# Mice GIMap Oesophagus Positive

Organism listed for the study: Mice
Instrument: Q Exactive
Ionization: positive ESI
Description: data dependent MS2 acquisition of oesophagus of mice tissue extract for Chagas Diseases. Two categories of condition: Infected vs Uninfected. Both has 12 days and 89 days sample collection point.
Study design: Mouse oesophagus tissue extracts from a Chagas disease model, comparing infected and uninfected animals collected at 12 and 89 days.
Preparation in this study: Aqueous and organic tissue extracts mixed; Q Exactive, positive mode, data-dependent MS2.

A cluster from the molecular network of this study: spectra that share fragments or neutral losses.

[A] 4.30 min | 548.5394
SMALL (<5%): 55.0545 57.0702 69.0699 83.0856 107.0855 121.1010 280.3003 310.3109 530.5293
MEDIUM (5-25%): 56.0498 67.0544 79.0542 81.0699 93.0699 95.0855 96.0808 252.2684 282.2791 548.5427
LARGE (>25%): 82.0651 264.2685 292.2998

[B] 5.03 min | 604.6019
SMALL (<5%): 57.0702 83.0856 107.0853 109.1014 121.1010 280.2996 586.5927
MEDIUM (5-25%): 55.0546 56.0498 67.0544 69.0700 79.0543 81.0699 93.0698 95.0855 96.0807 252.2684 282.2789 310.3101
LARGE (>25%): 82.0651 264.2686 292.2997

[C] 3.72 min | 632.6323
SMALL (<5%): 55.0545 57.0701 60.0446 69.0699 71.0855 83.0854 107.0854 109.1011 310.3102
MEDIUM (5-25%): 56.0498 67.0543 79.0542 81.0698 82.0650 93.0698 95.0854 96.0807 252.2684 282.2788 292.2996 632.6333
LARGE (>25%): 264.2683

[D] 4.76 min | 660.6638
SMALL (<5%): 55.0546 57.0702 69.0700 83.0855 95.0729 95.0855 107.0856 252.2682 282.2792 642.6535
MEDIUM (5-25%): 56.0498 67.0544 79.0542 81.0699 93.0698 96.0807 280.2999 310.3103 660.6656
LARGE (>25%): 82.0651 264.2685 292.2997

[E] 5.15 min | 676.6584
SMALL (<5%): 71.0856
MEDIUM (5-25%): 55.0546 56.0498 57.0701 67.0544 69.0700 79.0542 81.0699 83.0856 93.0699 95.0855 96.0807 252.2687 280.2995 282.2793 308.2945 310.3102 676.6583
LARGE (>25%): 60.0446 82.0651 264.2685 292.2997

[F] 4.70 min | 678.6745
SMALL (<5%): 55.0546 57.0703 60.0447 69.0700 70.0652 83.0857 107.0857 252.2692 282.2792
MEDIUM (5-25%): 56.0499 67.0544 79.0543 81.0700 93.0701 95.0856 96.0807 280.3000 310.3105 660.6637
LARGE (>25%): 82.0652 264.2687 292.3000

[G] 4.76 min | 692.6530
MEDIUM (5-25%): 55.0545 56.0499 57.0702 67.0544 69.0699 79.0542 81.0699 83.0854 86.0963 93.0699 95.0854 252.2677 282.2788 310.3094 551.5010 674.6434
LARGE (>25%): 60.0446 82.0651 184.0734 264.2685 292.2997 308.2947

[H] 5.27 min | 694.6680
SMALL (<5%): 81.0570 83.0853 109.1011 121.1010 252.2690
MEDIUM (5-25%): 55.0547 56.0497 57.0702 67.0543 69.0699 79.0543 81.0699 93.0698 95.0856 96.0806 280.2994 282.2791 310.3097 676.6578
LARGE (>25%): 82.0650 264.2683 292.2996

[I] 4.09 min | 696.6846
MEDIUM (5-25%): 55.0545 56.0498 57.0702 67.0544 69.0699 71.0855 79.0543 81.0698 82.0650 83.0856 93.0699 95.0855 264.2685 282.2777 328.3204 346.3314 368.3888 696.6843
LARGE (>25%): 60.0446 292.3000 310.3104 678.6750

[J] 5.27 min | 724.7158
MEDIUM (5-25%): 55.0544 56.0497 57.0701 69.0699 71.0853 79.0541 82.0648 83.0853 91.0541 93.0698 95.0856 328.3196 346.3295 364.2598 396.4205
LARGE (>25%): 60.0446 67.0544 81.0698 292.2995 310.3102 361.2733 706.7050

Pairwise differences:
D to F: +18.0107, +H2O
F to H: +15.9935, +O
E to F: +2.0161, +H2
F to J: +46.0413, +C2H6O
B to D: +56.0620, +C4H8
E to G: +15.9945, +O
I to J: +28.0312, +C2H4
A to B: +56.0624, +C4H8
B to C: +28.0304, +C2H4

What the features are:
F: Fragment formulas: 310.3105 C20H40NO+, 292.3000 C20H38N+, 264.2687 C18H34N+, 82.0652 C5H8N+. Fragments are those of a ceramide. Mass fits Cer 44:1;O2, C44H87NO3, as [M+H]+.
D: Cer 44:1;O2, C44H87NO3, [M+H-H2O]+; ceramide by its class-specific fragments.
H: Ion C44H88NO4+, likely [M+H]+ of C44H87NO4; structure open.
E: Main product ions: 292.2997 C20H38N+, 264.2685 C18H34N+. Cer 44:2;O2, C44H85NO3, [M+H]+; ceramide by its class-specific fragments. Only the total of carbons and double bonds is known.
J: Formula only (level 4): C46H93NO4, [M+H]+.
B: Main product ions: 292.2997 C20H38N+, 282.2789 C18H36NO+, 264.2686 C18H34N+, 82.0651 C5H8N+, 81.0699 C6H9+, 67.0544 C5H7+. Lipid: Cer 40:1;O2 (C40H79NO3, [M+H-H2O]+). Only the total of carbons and double bonds is known.
G: C44H86NO4+ fits the precursor and fragments; [M+H]+ of C44H85NO4. Structure not assigned.
I: Ion C44H90NO4+, likely [M+H]+ of C44H89NO4; structure open. Likely class: Sphingolipids. Confidence 0.94.
A: Main product ions: 292.2998 C20H38N+, 282.2791 C18H36NO+, 264.2685 C18H34N+, 82.0651 C5H8N+, 81.0699 C6H9+, 67.0544 C5H7+. Cer 36:1;O2, C36H71NO3, [M+H-H2O]+; ceramide by its class-specific fragments.
C: [M+H-H2O]+ of Cer 18:1;O2/24:0, C42H83NO3 (rule-based lipid annotation).
